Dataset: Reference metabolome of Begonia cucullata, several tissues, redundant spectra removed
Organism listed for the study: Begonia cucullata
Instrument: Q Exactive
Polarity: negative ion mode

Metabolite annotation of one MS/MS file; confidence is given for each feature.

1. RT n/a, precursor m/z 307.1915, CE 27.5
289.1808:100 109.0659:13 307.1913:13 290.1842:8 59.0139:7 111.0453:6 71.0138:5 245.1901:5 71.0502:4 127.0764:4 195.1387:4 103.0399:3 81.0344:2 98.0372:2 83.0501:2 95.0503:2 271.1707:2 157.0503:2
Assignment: Peaks explained: 289.1808 C18H25O3-, 111.0453 C6H7O2-, 109.0659 C7H9O-, 59.0139 C2H3O2-. The ion is C18H27O4-. (p = 1.00)

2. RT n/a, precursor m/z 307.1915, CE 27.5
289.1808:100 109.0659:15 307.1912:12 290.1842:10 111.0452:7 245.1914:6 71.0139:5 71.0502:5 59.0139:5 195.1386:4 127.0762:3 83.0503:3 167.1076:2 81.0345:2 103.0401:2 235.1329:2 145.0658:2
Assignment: Assigned ions: 289.1808 C18H25O3-, 245.1914 C17H25O-, 111.0452 C6H7O2-, 109.0659 C7H9O-. The ion is C18H27O4-. (p = 1.00)

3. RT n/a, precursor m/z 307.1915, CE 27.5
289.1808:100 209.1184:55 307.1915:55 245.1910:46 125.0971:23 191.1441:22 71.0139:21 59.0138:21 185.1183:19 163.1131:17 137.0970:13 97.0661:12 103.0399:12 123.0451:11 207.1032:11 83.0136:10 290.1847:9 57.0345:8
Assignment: Fragments: 289.1808 C18H25O3-, 245.1910 C17H25O-, 209.1184 C12H17O3-, 125.0971 C8H13O-. The ion is C18H27O4-. (p = 1.00)

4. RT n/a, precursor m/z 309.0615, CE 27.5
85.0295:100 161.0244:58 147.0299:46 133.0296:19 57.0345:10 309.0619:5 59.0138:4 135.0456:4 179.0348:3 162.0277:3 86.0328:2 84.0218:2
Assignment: Fragment formulas: 161.0244 C9H5O3-, 147.0299 C5H7O5-, 133.0296 C8H5O2-, 85.0295 C4H5O2-. The ion is C14H13O8-. Class: Cinnamic acids and derivatives. (p = 1.00)

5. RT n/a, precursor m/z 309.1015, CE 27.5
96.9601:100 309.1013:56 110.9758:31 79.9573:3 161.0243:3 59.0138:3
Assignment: Fragment formulas: 110.9758 CH3O4S-, 96.9601 HO4S-. Likely formula C12H22O7S ([M-H]-, ion C12H21O7S-). (p = 0.88)

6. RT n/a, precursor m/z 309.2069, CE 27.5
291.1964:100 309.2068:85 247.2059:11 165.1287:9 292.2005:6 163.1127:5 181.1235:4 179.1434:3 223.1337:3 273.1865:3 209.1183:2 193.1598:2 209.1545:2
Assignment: Fragment formulas: 291.1964 C18H27O3-, 165.1287 C11H17O-, 163.1127 C11H15O-. The ion is C18H29O4-. (p = 1.00)

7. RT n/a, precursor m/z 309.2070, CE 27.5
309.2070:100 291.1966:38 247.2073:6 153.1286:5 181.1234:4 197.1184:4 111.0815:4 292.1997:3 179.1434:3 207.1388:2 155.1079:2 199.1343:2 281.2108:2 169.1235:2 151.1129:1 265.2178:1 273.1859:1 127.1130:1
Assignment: Main product ions: 291.1966 C18H27O3-, 247.2073 C17H27O-, 197.1184 C11H17O3-, 181.1234 C11H17O2-, 153.1286 C10H17O-, 111.0815 C7H11O-. The ion is C18H29O4-. Class: Fatty Acyls. (p = 1.00)

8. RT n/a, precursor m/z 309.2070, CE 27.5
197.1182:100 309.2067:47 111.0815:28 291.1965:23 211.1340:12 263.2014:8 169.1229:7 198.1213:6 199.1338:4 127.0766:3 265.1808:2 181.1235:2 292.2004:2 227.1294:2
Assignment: Main product ions: 291.1965 C18H27O3-, 211.1340 C12H19O3-, 197.1182 C11H17O3-, 111.0815 C7H11O-. The ion is C18H29O4-. (p = 1.00)

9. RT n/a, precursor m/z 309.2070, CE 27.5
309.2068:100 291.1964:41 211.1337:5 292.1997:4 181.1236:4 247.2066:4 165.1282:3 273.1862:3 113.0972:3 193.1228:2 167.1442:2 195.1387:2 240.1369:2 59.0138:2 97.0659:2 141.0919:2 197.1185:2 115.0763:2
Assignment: Assigned ions: 291.1964 C18H27O3-, 211.1337 C12H19O3-. The ion is C18H29O4-. (p = 1.00)

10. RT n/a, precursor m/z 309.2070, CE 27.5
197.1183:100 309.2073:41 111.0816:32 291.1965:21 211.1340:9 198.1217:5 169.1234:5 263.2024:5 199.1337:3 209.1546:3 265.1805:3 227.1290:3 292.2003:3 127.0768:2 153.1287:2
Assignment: Peaks explained: 291.1965 C18H27O3-, 263.2024 C17H27O2-, 211.1340 C12H19O3-, 197.1183 C11H17O3-, 169.1234 C10H17O2-, 111.0816 C7H11O-. The ion is C18H29O4-. (p = 1.00)

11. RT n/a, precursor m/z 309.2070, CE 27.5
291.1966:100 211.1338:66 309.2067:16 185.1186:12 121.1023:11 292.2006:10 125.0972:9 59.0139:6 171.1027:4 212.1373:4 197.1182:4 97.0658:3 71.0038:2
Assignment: Fragments: 291.1966 C18H27O3-, 211.1338 C12H19O3-, 185.1186 C10H17O3-, 125.0972 C8H13O-, 121.1023 C9H13-, 59.0139 C2H3O2-. The ion is C18H29O4-. Class: Fatty Acyls. (p = 1.00)

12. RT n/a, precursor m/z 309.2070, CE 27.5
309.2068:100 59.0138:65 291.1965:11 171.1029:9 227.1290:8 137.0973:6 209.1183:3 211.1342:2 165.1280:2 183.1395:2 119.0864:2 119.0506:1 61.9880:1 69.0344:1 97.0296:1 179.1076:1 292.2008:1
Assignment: Main product ions: 291.1965 C18H27O3-, 227.1290 C12H19O4-, 209.1183 C12H17O3-, 171.1029 C9H15O3-, 137.0973 C9H13O-, 59.0138 C2H3O2-. The ion is C18H29O4-. (p = 1.00)

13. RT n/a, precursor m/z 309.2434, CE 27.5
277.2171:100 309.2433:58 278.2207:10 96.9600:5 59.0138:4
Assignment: Likely formula C19H34O3 ([M-H]-, ion C19H33O3-). (p = 0.95)

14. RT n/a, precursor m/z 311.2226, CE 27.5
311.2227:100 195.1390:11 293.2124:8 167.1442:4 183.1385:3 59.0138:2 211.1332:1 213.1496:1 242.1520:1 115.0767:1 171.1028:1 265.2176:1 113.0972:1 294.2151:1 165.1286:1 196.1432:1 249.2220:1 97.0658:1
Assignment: Assigned ions: 293.2124 C18H29O3-, 195.1390 C12H19O2-. The ion is C18H31O4-. Class: Fatty Acyls. (p = 1.00)

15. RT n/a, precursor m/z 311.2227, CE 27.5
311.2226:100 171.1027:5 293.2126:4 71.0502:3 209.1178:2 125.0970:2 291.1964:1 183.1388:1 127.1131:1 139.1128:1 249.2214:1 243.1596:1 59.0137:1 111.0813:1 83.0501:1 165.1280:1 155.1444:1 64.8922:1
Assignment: Assigned ions: 293.2126 C18H29O3-, 209.1178 C12H17O3-, 183.1388 C11H19O2-, 171.1027 C9H15O3-, 125.0970 C8H13O-, 71.0502 C4H7O-. The ion is C18H31O4-. (p = 1.00)

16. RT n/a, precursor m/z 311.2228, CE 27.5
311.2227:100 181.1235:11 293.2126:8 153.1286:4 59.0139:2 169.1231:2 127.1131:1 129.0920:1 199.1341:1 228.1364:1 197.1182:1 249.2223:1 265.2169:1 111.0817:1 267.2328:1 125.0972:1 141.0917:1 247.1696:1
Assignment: Assigned ions: 293.2126 C18H29O3-, 181.1235 C11H17O2-, 169.1231 C10H17O2-, 153.1286 C10H17O-, 127.1131 C8H15O-, 59.0139 C2H3O2-. The ion is C18H31O4-. Class: Fatty Acyls. (p = 1.00)

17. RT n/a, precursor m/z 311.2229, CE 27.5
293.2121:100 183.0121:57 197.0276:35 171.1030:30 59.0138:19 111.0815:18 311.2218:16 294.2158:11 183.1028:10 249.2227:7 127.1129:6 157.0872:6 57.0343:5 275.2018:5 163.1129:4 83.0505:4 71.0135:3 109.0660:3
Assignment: Assigned ions: 293.2121 C18H29O3-, 171.1030 C9H15O3-, 111.0815 C7H11O-, 59.0138 C2H3O2-. The ion is C18H31O4-. (p = 1.00)

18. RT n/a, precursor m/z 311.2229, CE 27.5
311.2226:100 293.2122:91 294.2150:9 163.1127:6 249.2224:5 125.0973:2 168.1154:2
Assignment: Peaks explained: 293.2122 C18H29O3-, 249.2224 C17H29O-, 163.1127 C11H15O-. The ion is C18H31O4-. (p = 1.00)

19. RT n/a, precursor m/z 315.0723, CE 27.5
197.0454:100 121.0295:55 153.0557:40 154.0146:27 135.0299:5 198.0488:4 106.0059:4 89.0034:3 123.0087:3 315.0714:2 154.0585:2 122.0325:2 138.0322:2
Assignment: Likely formula C13H16O9 ([M-H]-, ion C13H15O9-). (p = 0.99)

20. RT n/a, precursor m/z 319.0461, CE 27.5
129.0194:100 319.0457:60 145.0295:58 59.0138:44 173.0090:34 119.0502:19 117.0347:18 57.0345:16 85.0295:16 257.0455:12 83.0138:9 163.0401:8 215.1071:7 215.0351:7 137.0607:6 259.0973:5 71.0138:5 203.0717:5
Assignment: Fragments: 145.0295 C9H5O2-, 129.0194 C5H5O4-, 59.0138 C2H3O2-. The ion is C15H11O8-. (p = 1.00)

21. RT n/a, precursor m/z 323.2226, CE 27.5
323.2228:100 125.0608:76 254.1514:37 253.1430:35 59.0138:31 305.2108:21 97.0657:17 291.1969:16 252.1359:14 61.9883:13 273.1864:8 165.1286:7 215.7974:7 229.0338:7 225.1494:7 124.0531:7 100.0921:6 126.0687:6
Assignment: Fragment formulas: 125.0608 C7H9O2-, 97.0657 C6H9O-, 59.0138 C2H3O2-. The ion is C19H31O4-. (p = 1.00)

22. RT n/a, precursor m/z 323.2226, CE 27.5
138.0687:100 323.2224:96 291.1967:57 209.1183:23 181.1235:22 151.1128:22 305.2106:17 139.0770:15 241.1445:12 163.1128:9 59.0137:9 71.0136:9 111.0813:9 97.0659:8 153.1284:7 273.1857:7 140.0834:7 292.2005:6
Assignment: Fragments: 291.1967 C18H27O3-, 241.1445 C13H21O4-, 209.1183 C12H17O3-, 181.1235 C11H17O2-, 151.1128 C10H15O-, 139.0770 C8H11O2-. Likely formula C19H32O4 ([M-H]-, ion C19H31O4-). (p = 0.99)

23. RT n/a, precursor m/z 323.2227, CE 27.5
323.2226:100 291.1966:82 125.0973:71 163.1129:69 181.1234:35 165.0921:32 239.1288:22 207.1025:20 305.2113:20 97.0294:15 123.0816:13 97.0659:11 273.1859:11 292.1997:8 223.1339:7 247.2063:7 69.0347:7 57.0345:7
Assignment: Main product ions: 291.1966 C18H27O3-, 181.1234 C11H17O2-, 163.1129 C11H15O-, 125.0973 C8H13O-. Likely formula C19H32O4 ([M-H]-, ion C19H31O4-). (p = 0.93)

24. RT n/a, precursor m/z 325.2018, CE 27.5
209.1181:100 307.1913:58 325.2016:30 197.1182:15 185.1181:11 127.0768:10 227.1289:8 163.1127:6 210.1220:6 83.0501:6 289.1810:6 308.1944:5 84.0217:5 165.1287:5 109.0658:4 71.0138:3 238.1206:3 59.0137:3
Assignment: Assigned ions: 307.1913 C18H27O4-, 209.1181 C12H17O3-. Likely formula C18H30O5 ([M-H]-, ion C18H29O5-). (p = 0.99)

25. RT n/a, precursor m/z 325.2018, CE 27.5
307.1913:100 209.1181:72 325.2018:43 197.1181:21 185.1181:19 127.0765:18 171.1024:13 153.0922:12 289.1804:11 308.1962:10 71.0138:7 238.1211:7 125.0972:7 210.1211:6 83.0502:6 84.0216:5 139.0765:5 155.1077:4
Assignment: Fragments: 307.1913 C18H27O4-, 209.1181 C12H17O3-, 197.1181 C11H17O3-. Likely formula C18H30O5 ([M-H]-, ion C18H29O5-). (p = 0.99)

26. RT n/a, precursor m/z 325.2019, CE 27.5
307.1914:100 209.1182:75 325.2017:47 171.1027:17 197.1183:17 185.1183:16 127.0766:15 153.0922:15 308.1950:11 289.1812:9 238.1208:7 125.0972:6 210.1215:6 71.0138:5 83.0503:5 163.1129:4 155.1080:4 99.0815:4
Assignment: Assigned ions: 307.1914 C18H27O4-, 209.1182 C12H17O3-, 197.1183 C11H17O3-, 185.1183 C10H17O3-, 171.1027 C9H15O3-, 127.0766 C7H11O2-. Likely formula C18H30O5 ([M-H]-, ion C18H29O5-). (p = 0.99)

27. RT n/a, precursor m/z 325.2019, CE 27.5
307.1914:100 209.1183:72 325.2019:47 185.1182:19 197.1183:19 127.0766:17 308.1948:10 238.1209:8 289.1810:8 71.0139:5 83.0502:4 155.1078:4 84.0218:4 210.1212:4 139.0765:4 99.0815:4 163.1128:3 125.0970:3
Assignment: Fragment formulas: 307.1914 C18H27O4-, 289.1810 C18H25O3-, 209.1183 C12H17O3-, 197.1183 C11H17O3-, 185.1182 C10H17O3-, 127.0766 C7H11O2-. Likely formula C18H30O5 ([M-H]-, ion C18H29O5-). (p = 0.99)

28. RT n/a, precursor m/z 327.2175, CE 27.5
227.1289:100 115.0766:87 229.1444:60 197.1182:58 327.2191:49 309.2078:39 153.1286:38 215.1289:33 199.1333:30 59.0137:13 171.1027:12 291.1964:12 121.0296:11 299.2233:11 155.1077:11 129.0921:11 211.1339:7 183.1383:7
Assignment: Main product ions: 229.1444 C12H21O4-, 227.1289 C12H19O4-, 115.0766 C6H11O2-. Likely formula C18H32O5 ([M-H]-, ion C18H31O5-). (p = 0.99)

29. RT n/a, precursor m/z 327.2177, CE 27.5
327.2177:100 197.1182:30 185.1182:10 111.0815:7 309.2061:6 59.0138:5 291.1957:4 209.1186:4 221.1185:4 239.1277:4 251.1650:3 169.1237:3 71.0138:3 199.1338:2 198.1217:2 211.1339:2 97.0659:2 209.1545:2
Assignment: Fragments: 197.1182 C11H17O3-, 185.1182 C10H17O3-. Likely formula C18H32O5 ([M-H]-, ion C18H31O5-). (p = 0.99)
